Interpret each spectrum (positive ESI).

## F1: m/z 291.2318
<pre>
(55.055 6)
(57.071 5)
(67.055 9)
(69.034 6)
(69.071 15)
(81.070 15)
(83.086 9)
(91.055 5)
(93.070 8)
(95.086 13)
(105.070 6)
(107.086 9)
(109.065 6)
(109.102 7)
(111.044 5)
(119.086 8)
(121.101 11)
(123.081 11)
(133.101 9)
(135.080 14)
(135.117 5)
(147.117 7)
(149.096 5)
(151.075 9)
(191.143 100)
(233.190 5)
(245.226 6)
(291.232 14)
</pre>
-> Ion formula C19H31O2+; adduct and structure open. Another ion of the same compound would help confirm this. Estimated probability 0.98. Observed at 672 s.
Annotated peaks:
- 291.232: precursor
- 245.226: C18H29+ (loss of CH2O2)
- 233.190: C16H25O+ (loss of C3H6O)
- 191.143: C13H19O+ (loss of C6H12O)
- 151.075: C9H11O2+ (loss of C10H20)
- 149.096: C10H13O+ (loss of C9H18O)
- 147.117: C11H15+ (loss of C8H16O2)
- 135.117: C10H15+ (loss of C9H16O2)
- 135.080: C9H11O+ (loss of C10H20O)
- 133.101: C10H13+ (loss of C9H18O2)
- 123.081: C8H11O+ (loss of C11H20O)
- 121.101: C9H13+ (loss of C10H18O2)
- 119.086: C9H11+ (loss of C10H20O2)
- 111.044: C6H7O2+ (loss of C13H24)
- 109.102: C8H13+ (loss of C11H18O2)
- 109.065: C7H9O+ (loss of C12H22O)
- 107.086: C8H11+ (loss of C11H20O2)
- 105.070: C8H9+ (loss of C11H22O2)
- 95.086: C7H11+ (loss of C12H20O2)
- 93.070: C7H9+ (loss of C12H22O2)
- 91.055: C7H7+
- 83.086: C6H11+
- 81.070: C6H9+
- 69.071: C5H9+
- 69.034: C4H5O+
- 67.055: C5H7+
- 57.071: C4H9+
- 55.055: C4H7+

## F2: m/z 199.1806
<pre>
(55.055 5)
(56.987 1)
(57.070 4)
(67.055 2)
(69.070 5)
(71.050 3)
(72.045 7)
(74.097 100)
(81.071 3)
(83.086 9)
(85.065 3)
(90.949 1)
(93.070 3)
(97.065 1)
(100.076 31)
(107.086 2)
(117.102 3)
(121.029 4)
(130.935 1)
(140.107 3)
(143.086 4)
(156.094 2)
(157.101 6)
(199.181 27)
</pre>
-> Ion C11H23N2O+, likely [M+H]+ of C11H22N2O; structure open. Estimated probability 0.94. Observed at 673 s.
Annotated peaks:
- 199.181: precursor
- 100.076: C5H10NO+ (loss of C6H13N)
- 83.086: C6H11+ (loss of C5H12N2O)
- 74.097: C4H12N+ (loss of C7H11NO)
- 72.045: C3H6NO+ (loss of C8H17N)
- 69.070: C5H9+ (loss of C6H14N2O)
- 57.070: C4H9+ (loss of C7H14N2O)
- 55.055: C4H7+ (loss of C7H16N2O)
Structure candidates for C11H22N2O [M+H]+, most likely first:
- 0.20 3-cyclohexyl-1,1-diethylurea, CCN(CC)C(=O)NC1CCCCC1
- 0.80 not listed

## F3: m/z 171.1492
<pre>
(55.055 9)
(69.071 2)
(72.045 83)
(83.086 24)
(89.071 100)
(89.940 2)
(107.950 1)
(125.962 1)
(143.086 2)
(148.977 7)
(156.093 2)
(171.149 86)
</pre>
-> Ion C9H19N2O+, likely [M+H]+ of C9H18N2O; structure open. Estimated probability 0.90. Observed at 674 s.
Annotated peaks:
- 171.149: precursor
- 89.071: C3H9N2O+ (loss of C6H10)
- 83.086: C6H11+ (loss of C3H8N2O)
- 72.045: C3H6NO+ (loss of C6H13N)
- 55.055: C4H7+ (loss of C5H12N2O)
Structure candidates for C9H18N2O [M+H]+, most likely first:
- 0.28 3-Cyclohexyl-1,1-dimethylurea, CN(C)C(=O)NC1CCCCC1
- 0.72 not listed

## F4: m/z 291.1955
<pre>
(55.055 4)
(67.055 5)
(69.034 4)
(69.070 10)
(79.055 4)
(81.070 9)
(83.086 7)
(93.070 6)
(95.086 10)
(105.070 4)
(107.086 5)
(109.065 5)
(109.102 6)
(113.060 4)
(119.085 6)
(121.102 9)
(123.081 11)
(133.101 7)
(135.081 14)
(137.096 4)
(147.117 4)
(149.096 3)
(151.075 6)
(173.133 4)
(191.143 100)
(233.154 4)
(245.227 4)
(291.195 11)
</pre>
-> Ion formula C18H27O3+; adduct and structure open. Estimated probability 1.00. Observed at 675 s.
Annotated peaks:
- 291.195: precursor
- 233.154: C15H21O2+ (loss of C3H6O)
- 191.143: C13H19O+ (loss of C5H8O2)
- 173.133: C13H17+ (loss of C5H10O3)
- 151.075: C9H11O2+ (loss of C9H16O)
- 135.081: C9H11O+ (loss of C9H16O2)
- 133.101: C10H13+ (loss of C8H14O3)
- 123.081: C8H11O+ (loss of C10H16O2)
- 121.102: C9H13+ (loss of C9H14O3)
- 119.085: C9H11+ (loss of C9H16O3)
- 113.060: C6H9O2+ (loss of C12H18O)
- 109.102: C8H13+ (loss of C10H14O3)
- 109.065: C7H9O+ (loss of C11H18O2)
- 107.086: C8H11+ (loss of C10H16O3)
- 105.070: C8H9+ (loss of C10H18O3)
- 95.086: C7H11+ (loss of C11H16O3)
- 93.070: C7H9+ (loss of C11H18O3)
- 83.086: C6H11+
- 81.070: C6H9+
- 79.055: C6H7+
- 69.070: C5H9+
- 69.034: C4H5O+
- 67.055: C5H7+
- 55.055: C4H7+

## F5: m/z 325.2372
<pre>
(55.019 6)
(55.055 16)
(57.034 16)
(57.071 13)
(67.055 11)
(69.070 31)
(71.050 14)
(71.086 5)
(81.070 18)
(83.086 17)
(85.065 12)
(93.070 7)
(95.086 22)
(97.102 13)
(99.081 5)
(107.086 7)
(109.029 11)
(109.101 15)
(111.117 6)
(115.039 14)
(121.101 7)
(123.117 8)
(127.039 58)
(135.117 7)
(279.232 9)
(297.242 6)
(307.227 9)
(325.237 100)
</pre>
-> Ion formula C19H33O4+; adduct and structure open. Estimated probability 1.00. Observed at 676 s.
Annotated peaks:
- 325.237: precursor
- 307.227: C19H31O3+ (loss of H2O)
- 297.242: C18H33O3+ (loss of CO)
- 279.232: C18H31O2+ (loss of CH2O2)
- 135.117: C10H15+ (loss of C9H18O4)
- 127.039: C6H7O3+ (loss of C13H26O)
- 123.117: C9H15+
- 121.101: C9H13+
- 115.039: C5H7O3+
- 111.117: C8H15+
- 109.101: C8H13+
- 109.029: C6H5O2+
- 107.086: C8H11+
- 99.081: C6H11O+
- 97.102: C7H13+
- 95.086: C7H11+
- 93.070: C7H9+
- 85.065: C5H9O+
- 83.086: C6H11+
- 81.070: C6H9+
- 71.086: C5H11+
- 71.050: C4H7O+
- 69.070: C5H9+
- 67.055: C5H7+
- 57.071: C4H9+
- 57.034: C3H5O+
- 55.055: C4H7+
- 55.019: C3H3O+

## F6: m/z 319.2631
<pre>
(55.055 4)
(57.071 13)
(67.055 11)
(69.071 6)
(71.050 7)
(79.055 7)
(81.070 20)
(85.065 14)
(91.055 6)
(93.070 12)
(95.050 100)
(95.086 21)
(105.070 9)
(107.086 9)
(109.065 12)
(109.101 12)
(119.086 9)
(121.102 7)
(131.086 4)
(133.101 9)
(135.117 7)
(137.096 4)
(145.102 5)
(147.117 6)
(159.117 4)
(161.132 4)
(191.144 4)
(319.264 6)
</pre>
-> Ion formula C21H35O2+; adduct and structure open. Estimated probability 1.00. Observed at 677 s.
Annotated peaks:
- 319.264: precursor
- 191.144: C13H19O+ (loss of C8H16O)
- 161.132: C12H17+ (loss of C9H18O2)
- 147.117: C11H15+ (loss of C10H20O2)
- 145.102: C11H13+ (loss of C10H22O2)
- 135.117: C10H15+ (loss of C11H20O2)
- 133.101: C10H13+ (loss of C11H22O2)
- 131.086: C10H11+ (loss of C11H24O2)
- 121.102: C9H13+ (loss of C12H22O2)
- 119.086: C9H11+
- 109.101: C8H13+
- 109.065: C7H9O+
- 107.086: C8H11+
- 105.070: C8H9+
- 95.086: C7H11+
- 95.050: C6H7O+
- 93.070: C7H9+
- 91.055: C7H7+
- 85.065: C5H9O+
- 81.070: C6H9+
- 79.055: C6H7+
- 71.050: C4H7O+
- 69.071: C5H9+
- 67.055: C5H7+
- 57.071: C4H9+
Structure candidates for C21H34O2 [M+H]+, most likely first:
- 0.17 3alpha-hydroxy-5alpha-pregnan-20-one, CC(=O)C1CCC2C3CCC4CC(O)CCC4(C)C3CCC12C
- 0.07 prop-2-ynyl (9Z,12Z)-octadeca-9,12-dienoate, C#CCOC(=O)CCCCCCCC=CCC=CCCCCC
- 0.03 1,4-Epoxy-16-hydroxyheneicos-1,3,12,14-tetraene, CCCCCC(O)C=CC=CCCCCCCCc1ccco1
- 0.73 not listed

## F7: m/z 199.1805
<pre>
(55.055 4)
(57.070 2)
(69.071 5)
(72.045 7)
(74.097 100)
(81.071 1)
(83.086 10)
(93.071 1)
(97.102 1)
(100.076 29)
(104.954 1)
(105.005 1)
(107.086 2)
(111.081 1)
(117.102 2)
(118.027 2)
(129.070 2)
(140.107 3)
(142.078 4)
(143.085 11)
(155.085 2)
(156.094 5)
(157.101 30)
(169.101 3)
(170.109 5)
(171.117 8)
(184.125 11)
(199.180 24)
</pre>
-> Ion C11H23N2O+, likely [M+H]+ of C11H22N2O; structure open. Likely class: Organic carbonic acids and derivatives. Estimated probability 0.94. Observed at 679 s.
Annotated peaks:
- 199.180: precursor
- 100.076: C5H10NO+ (loss of C6H13N)
- 83.086: C6H11+ (loss of C5H12N2O)
- 74.097: C4H12N+ (loss of C7H11NO)
- 72.045: C3H6NO+ (loss of C8H17N)
- 69.071: C5H9+ (loss of C6H14N2O)
Structure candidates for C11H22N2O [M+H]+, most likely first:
- 0.27 3-cyclohexyl-1,1-diethylurea, CCN(CC)C(=O)NC1CCCCC1
- 0.73 not listed

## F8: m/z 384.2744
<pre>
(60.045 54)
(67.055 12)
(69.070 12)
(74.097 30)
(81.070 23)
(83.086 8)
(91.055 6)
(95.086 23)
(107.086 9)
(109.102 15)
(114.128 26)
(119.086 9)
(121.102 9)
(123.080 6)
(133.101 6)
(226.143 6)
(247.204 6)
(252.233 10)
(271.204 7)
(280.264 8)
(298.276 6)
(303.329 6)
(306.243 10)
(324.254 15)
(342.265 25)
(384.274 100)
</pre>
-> Ion formula C21H38NO5+; adduct and structure open. Estimated probability 0.94. Observed at 679 s.
Annotated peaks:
- 384.274: precursor
- 342.265: C19H36NO4+ (loss of C2H2O)
- 324.254: C19H34NO3+ (loss of C2H4O2)
- 306.243: C19H32NO2+ (loss of C2H6O3)
- 298.276: C18H36NO2+ (loss of C3H2O3)
- 280.264: C18H34NO+ (loss of C3H4O4)
- 252.233: C16H30NO+ (loss of C5H8O4)
- 133.101: C10H13+
- 123.080: C8H11O+
- 121.102: C9H13+
- 119.086: C9H11+
- 114.128: C7H16N+
- 109.102: C8H13+
- 107.086: C8H11+
- 95.086: C7H11+
- 91.055: C7H7+
- 83.086: C6H11+
- 81.070: C6H9+
- 74.097: C4H12N+
- 69.070: C5H9+
- 67.055: C5H7+
- 60.045: C2H6NO+

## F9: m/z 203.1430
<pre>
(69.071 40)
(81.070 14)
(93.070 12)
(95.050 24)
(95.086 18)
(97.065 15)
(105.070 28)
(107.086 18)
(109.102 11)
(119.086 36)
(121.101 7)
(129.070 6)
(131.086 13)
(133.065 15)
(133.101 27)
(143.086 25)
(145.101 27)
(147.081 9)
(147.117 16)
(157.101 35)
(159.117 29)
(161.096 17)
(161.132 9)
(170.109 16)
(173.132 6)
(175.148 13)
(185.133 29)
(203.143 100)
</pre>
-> Ion formula C14H19O+; adduct and structure open. Estimated probability 1.00. Observed at 679 s.
Annotated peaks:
- 203.143: precursor
- 185.133: C14H17+ (loss of H2O)
- 175.148: C13H19+ (loss of CO)
- 173.132: C13H17+ (loss of CH2O)
- 170.109: C13H14+•
- 161.132: C12H17+ (loss of C2H2O)
- 161.096: C11H13O+ (loss of C3H6)
- 159.117: C12H15+ (loss of C2H4O)
- 157.101: C12H13+ (loss of C2H6O)
- 147.117: C11H15+ (loss of C3H4O)
- 147.081: C10H11O+ (loss of C4H8)
- 145.101: C11H13+ (loss of C3H6O)
- 143.086: C11H11+ (loss of C3H8O)
- 133.101: C10H13+ (loss of C4H6O)
- 133.065: C9H9O+ (loss of C5H10)
- 131.086: C10H11+ (loss of C4H8O)
- 129.070: C10H9+ (loss of C4H10O)
- 121.101: C9H13+ (loss of C5H6O)
- 119.086: C9H11+ (loss of C5H8O)
- 109.102: C8H13+ (loss of C6H6O)
- 107.086: C8H11+ (loss of C6H8O)
- 105.070: C8H9+ (loss of C6H10O)
- 97.065: C6H9O+ (loss of C8H10)
- 95.086: C7H11+ (loss of C7H8O)
- 95.050: C6H7O+ (loss of C8H12)
- 93.070: C7H9+ (loss of C7H10O)
- 81.070: C6H9+ (loss of C8H10O)
- 69.071: C5H9+ (loss of C9H10O)

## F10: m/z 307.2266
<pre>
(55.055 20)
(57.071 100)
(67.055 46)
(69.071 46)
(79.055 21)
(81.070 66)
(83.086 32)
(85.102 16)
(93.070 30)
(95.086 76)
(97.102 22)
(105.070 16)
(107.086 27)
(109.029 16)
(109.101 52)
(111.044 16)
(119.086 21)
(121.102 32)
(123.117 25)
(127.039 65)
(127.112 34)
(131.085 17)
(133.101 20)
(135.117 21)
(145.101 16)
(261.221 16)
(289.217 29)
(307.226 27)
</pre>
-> Ion formula C19H31O3+; adduct and structure open. Another ion of the same compound would help confirm this. Estimated probability 0.97. Observed at 681 s.
Annotated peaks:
- 307.226: precursor
- 289.217: C19H29O2+ (loss of H2O)
- 145.101: C11H13+ (loss of C8H18O3)
- 135.117: C10H15+ (loss of C9H16O3)
- 133.101: C10H13+ (loss of C9H18O3)
- 131.085: C10H11+ (loss of C9H20O3)
- 127.112: C8H15O+ (loss of C11H16O2)
- 127.039: C6H7O3+ (loss of C13H24)
- 123.117: C9H15+ (loss of C10H16O3)
- 121.102: C9H13+ (loss of C10H18O3)
- 119.086: C9H11+ (loss of C10H20O3)
- 111.044: C6H7O2+ (loss of C13H24O)
- 109.101: C8H13+ (loss of C11H18O3)
- 109.029: C6H5O2+ (loss of C13H26O)
- 107.086: C8H11+
- 105.070: C8H9+
- 97.102: C7H13+
- 95.086: C7H11+
- 93.070: C7H9+
- 85.102: C6H13+
- 83.086: C6H11+
- 81.070: C6H9+
- 79.055: C6H7+
- 69.071: C5H9+
- 67.055: C5H7+
- 57.071: C4H9+
- 55.055: C4H7+

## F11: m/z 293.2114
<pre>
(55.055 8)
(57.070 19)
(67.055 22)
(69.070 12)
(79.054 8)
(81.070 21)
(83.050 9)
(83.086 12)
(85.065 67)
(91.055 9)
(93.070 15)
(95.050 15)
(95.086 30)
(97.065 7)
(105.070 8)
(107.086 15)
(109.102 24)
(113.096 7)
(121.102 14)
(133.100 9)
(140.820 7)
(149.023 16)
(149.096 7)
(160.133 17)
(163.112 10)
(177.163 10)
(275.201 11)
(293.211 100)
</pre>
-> Ion formula C18H29O3+; adduct and structure open. Estimated probability 1.00. Observed at 681 s.
Annotated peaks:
- 293.211: precursor
- 275.201: C18H27O2+ (loss of H2O)
- 177.163: C13H21+ (loss of C5H8O3)
- 163.112: C11H15O+ (loss of C7H14O2)
- 149.096: C10H13O+ (loss of C8H16O2)
- 121.102: C9H13+ (loss of C9H16O3)
- 113.096: C7H13O+ (loss of C11H16O2)
- 109.102: C8H13+ (loss of C10H16O3)
- 107.086: C8H11+ (loss of C10H18O3)
- 105.070: C8H9+ (loss of C10H20O3)
- 97.065: C6H9O+ (loss of C12H20O2)
- 95.086: C7H11+ (loss of C11H18O3)
- 95.050: C6H7O+ (loss of C12H22O2)
- 93.070: C7H9+
- 91.055: C7H7+
- 85.065: C5H9O+
- 83.086: C6H11+
- 83.050: C5H7O+
- 81.070: C6H9+
- 79.054: C6H7+
- 69.070: C5H9+
- 67.055: C5H7+
- 57.070: C4H9+
- 55.055: C4H7+

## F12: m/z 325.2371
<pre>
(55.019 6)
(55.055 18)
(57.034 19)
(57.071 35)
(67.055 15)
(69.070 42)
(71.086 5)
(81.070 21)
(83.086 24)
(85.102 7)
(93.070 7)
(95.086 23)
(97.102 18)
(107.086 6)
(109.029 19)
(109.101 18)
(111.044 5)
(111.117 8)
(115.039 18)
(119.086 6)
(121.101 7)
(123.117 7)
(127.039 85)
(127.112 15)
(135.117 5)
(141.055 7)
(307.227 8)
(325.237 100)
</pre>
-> Ion formula C19H33O4+; adduct and structure open. Estimated probability 1.00. Observed at 681 s.
Annotated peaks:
- 325.237: precursor
- 141.055: C7H9O3+ (loss of C12H24O)
- 135.117: C10H15+ (loss of C9H18O4)
- 127.112: C8H15O+ (loss of C11H18O3)
- 127.039: C6H7O3+ (loss of C13H26O)
- 123.117: C9H15+
- 121.101: C9H13+
- 119.086: C9H11+
- 115.039: C5H7O3+
- 111.117: C8H15+
- 111.044: C6H7O2+
- 109.101: C8H13+
- 109.029: C6H5O2+
- 107.086: C8H11+
- 97.102: C7H13+
- 95.086: C7H11+
- 93.070: C7H9+
- 85.102: C6H13+
- 83.086: C6H11+
- 81.070: C6H9+
- 71.086: C5H11+
- 69.070: C5H9+
- 67.055: C5H7+
- 57.071: C4H9+
- 57.034: C3H5O+
- 55.055: C4H7+
- 55.019: C3H3O+

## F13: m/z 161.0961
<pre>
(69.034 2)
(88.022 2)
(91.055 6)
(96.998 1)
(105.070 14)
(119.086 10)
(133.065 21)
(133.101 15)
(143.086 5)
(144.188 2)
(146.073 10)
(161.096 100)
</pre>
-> Ion formula C11H13O+; adduct and structure open. Estimated probability 1.00. Observed at 684 s.
Annotated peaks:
- 161.096: precursor
- 146.073: C10H10O+•
- 143.086: C11H11+ (loss of H2O)
- 133.101: C10H13+ (loss of CO)
- 133.065: C9H9O+ (loss of C2H4)
- 119.086: C9H11+ (loss of C2H2O)
- 105.070: C8H9+ (loss of C3H4O)
- 91.055: C7H7+ (loss of C4H6O)
- 69.034: C4H5O+ (loss of C7H8)

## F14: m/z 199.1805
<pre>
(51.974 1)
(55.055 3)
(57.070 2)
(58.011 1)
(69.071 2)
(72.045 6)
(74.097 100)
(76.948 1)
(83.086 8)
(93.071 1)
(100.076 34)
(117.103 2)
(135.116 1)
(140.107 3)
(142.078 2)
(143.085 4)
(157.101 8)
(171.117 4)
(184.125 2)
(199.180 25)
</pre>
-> Ion C11H23N2O+, likely [M+H]+ of C11H22N2O; structure open. Likely class: Organic carbonic acids and derivatives. Estimated probability 0.95. Observed at 685 s.
Annotated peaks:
- 199.180: precursor
- 100.076: C5H10NO+ (loss of C6H13N)
- 83.086: C6H11+ (loss of C5H12N2O)
- 74.097: C4H12N+ (loss of C7H11NO)
- 72.045: C3H6NO+ (loss of C8H17N)
Structure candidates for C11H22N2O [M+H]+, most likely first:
- 0.20 3-cyclohexyl-1,1-diethylurea, CCN(CC)C(=O)NC1CCCCC1
- 0.80 not listed

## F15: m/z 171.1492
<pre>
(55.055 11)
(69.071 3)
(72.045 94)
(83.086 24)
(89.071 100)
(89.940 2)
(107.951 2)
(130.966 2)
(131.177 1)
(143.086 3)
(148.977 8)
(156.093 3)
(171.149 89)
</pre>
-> Ion C9H19N2O+, likely [M+H]+ of C9H18N2O; structure open. Estimated probability 0.90. Observed at 686 s.
Annotated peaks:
- 171.149: precursor
- 89.071: C3H9N2O+ (loss of C6H10)
- 83.086: C6H11+ (loss of C3H8N2O)
- 72.045: C3H6NO+ (loss of C6H13N)
- 55.055: C4H7+ (loss of C5H12N2O)
Structure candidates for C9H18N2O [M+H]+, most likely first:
- 0.28 3-Cyclohexyl-1,1-dimethylurea, CN(C)C(=O)NC1CCCCC1
- 0.72 not listed

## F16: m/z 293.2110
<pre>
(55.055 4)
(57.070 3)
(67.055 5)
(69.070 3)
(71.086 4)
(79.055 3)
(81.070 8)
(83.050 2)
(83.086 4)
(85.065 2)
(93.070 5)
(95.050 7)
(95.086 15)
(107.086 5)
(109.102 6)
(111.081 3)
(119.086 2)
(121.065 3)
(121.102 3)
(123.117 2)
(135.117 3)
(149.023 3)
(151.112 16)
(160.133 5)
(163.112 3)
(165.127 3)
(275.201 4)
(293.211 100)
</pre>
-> Ion formula C18H29O3+; adduct and structure open. Estimated probability 1.00. Observed at 686 s.
Annotated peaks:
- 293.211: precursor
- 275.201: C18H27O2+ (loss of H2O)
- 163.112: C11H15O+ (loss of C7H14O2)
- 151.112: C10H15O+ (loss of C8H14O2)
- 135.117: C10H15+ (loss of C8H14O3)
- 123.117: C9H15+ (loss of C9H14O3)
- 121.102: C9H13+ (loss of C9H16O3)
- 121.065: C8H9O+ (loss of C10H20O2)
- 119.086: C9H11+ (loss of C9H18O3)
- 111.081: C7H11O+ (loss of C11H18O2)
- 109.102: C8H13+ (loss of C10H16O3)
- 107.086: C8H11+ (loss of C10H18O3)
- 95.086: C7H11+ (loss of C11H18O3)
- 95.050: C6H7O+ (loss of C12H22O2)
- 93.070: C7H9+
- 85.065: C5H9O+
- 83.086: C6H11+
- 83.050: C5H7O+
- 81.070: C6H9+
- 79.055: C6H7+
- 71.086: C5H11+
- 69.070: C5H9+
- 67.055: C5H7+
- 57.070: C4H9+
- 55.055: C4H7+

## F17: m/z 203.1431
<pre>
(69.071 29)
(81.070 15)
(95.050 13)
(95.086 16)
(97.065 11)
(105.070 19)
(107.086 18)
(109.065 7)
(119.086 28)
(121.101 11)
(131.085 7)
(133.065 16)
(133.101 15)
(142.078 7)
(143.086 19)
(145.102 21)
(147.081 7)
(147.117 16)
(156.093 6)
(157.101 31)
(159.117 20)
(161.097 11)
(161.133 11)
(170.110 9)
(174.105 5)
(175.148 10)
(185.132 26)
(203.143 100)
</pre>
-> Ion formula C14H19O+; adduct and structure open. Estimated probability 1.00. Observed at 686 s.
Annotated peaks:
- 203.143: precursor
- 185.132: C14H17+ (loss of H2O)
- 175.148: C13H19+ (loss of CO)
- 174.105: C12H14O+•
- 170.110: C13H14+•
- 161.133: C12H17+ (loss of C2H2O)
- 161.097: C11H13O+ (loss of C3H6)
- 159.117: C12H15+ (loss of C2H4O)
- 157.101: C12H13+ (loss of C2H6O)
- 147.117: C11H15+ (loss of C3H4O)
- 147.081: C10H11O+ (loss of C4H8)
- 145.102: C11H13+ (loss of C3H6O)
- 143.086: C11H11+ (loss of C3H8O)
- 142.078: C11H10+•
- 133.101: C10H13+ (loss of C4H6O)
- 133.065: C9H9O+ (loss of C5H10)
- 131.085: C10H11+ (loss of C4H8O)
- 121.101: C9H13+ (loss of C5H6O)
- 119.086: C9H11+ (loss of C5H8O)
- 109.065: C7H9O+ (loss of C7H10)
- 107.086: C8H11+ (loss of C6H8O)
- 105.070: C8H9+ (loss of C6H10O)
- 97.065: C6H9O+ (loss of C8H10)
- 95.086: C7H11+ (loss of C7H8O)
- 95.050: C6H7O+ (loss of C8H12)
- 81.070: C6H9+ (loss of C8H10O)
- 69.071: C5H9+ (loss of C9H10O)

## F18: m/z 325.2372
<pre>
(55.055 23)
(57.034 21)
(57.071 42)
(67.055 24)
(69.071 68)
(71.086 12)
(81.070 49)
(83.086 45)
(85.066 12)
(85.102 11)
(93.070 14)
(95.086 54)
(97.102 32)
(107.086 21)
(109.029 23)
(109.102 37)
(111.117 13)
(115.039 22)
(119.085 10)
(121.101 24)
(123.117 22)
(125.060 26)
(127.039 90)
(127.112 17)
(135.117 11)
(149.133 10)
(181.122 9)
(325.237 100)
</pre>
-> Ion formula C19H33O4+; adduct and structure open. Estimated probability 1.00. Observed at 687 s.
Annotated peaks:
- 325.237: precursor
- 181.122: C11H17O2+ (loss of C8H16O2)
- 149.133: C11H17+ (loss of C8H16O4)
- 135.117: C10H15+ (loss of C9H18O4)
- 127.112: C8H15O+ (loss of C11H18O3)
- 127.039: C6H7O3+ (loss of C13H26O)
- 125.060: C7H9O2+
- 123.117: C9H15+
- 121.101: C9H13+
- 119.085: C9H11+
- 115.039: C5H7O3+
- 111.117: C8H15+
- 109.102: C8H13+
- 109.029: C6H5O2+
- 107.086: C8H11+
- 97.102: C7H13+
- 95.086: C7H11+
- 93.070: C7H9+
- 85.102: C6H13+
- 85.066: C5H9O+
- 83.086: C6H11+
- 81.070: C6H9+
- 71.086: C5H11+
- 69.071: C5H9+
- 67.055: C5H7+
- 57.071: C4H9+
- 57.034: C3H5O+
- 55.055: C4H7+

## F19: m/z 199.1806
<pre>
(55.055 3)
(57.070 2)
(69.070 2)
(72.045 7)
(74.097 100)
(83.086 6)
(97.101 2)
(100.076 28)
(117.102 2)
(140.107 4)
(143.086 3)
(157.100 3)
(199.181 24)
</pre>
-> Ion C11H23N2O+, likely [M+H]+ of C11H22N2O; structure open. Estimated probability 0.96. Observed at 691 s.
Annotated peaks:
- 199.181: precursor
- 100.076: C5H10NO+ (loss of C6H13N)
- 83.086: C6H11+ (loss of C5H12N2O)
- 74.097: C4H12N+ (loss of C7H11NO)
- 72.045: C3H6NO+ (loss of C8H17N)
Structure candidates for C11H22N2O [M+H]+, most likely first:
- 0.20 3-cyclohexyl-1,1-diethylurea, CCN(CC)C(=O)NC1CCCCC1
- 0.80 not listed

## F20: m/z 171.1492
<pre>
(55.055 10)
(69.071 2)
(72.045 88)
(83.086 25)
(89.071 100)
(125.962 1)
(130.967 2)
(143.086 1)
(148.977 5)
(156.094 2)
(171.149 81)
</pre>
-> Ion C9H19N2O+, likely [M+H]+ of C9H18N2O; structure open. Estimated probability 0.91. Observed at 691 s.
Annotated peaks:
- 171.149: precursor
- 89.071: C3H9N2O+ (loss of C6H10)
- 83.086: C6H11+ (loss of C3H8N2O)
- 72.045: C3H6NO+ (loss of C6H13N)
- 55.055: C4H7+ (loss of C5H12N2O)
Structure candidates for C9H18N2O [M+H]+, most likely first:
- 0.28 3-Cyclohexyl-1,1-dimethylurea, CN(C)C(=O)NC1CCCCC1
- 0.72 not listed

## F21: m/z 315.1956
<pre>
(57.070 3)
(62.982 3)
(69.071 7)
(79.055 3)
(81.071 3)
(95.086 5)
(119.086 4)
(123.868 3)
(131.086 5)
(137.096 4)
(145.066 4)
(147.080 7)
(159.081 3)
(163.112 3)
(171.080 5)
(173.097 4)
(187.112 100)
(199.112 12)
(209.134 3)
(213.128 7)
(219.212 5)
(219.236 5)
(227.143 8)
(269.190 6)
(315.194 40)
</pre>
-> Tentative: 1,4a-dimethyl-9-oxo-7-propan-2-yl-3,4,10,10a-tetrahydro-2H-phenanthrene-1-carboxylic acid (C20H26O3, [M+H]+), CC(C)c1ccc2c(c1)C(=O)CC1C(C)(C(=O)O)CCCC21C, or a close isomer. Observed at 693 s.
Annotated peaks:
- 315.194: precursor
- 269.190: C19H25O+ (loss of CH2O2)
- 227.143: C16H19O+ (loss of C4H8O2)
- 213.128: C15H17O+ (loss of C5H10O2)
- 209.134: C16H17+ (loss of C4H10O3)
- 199.112: C14H15O+ (loss of C6H12O2)
- 187.112: C13H15O+ (loss of C7H12O2)
- 173.097: C12H13O+ (loss of C8H14O2)
- 171.080: C12H11O+ (loss of C8H16O2)
- 147.080: C10H11O+ (loss of C10H16O2)
- 145.066: C10H9O+ (loss of C10H18O2)
- 131.086: C10H11+ (loss of C10H16O3)

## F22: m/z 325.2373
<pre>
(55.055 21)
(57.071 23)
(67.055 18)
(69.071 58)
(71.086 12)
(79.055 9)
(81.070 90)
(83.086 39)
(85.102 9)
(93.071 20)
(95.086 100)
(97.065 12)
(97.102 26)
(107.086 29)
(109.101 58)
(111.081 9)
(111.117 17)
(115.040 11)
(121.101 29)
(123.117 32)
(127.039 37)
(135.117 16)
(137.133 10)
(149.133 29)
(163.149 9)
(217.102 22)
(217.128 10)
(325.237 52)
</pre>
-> Ion formula C19H33O4+; adduct and structure open. Estimated probability 1.00. Observed at 693 s.
Annotated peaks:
- 325.237: precursor
- 163.149: C12H19+ (loss of C7H14O4)
- 149.133: C11H17+ (loss of C8H16O4)
- 137.133: C10H17+ (loss of C9H16O4)
- 135.117: C10H15+ (loss of C9H18O4)
- 127.039: C6H7O3+ (loss of C13H26O)
- 123.117: C9H15+
- 121.101: C9H13+
- 115.040: C5H7O3+
- 111.117: C8H15+
- 111.081: C7H11O+
- 109.101: C8H13+
- 107.086: C8H11+
- 97.102: C7H13+
- 97.065: C6H9O+
- 95.086: C7H11+
- 93.071: C7H9+
- 85.102: C6H13+
- 83.086: C6H11+
- 81.070: C6H9+
- 79.055: C6H7+
- 71.086: C5H11+
- 69.071: C5H9+
- 67.055: C5H7+
- 57.071: C4H9+
- 55.055: C4H7+

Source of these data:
Sample origin: Nostoc punctiforme PCC 73102
Acquired on: Q Exactive HF
Study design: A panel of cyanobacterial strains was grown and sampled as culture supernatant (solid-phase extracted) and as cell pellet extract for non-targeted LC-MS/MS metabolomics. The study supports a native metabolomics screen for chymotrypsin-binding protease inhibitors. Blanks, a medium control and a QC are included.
Material: culture supernatant (SPE)
Method: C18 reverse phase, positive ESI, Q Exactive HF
Extract: solid-phase extraction of supernatant
Data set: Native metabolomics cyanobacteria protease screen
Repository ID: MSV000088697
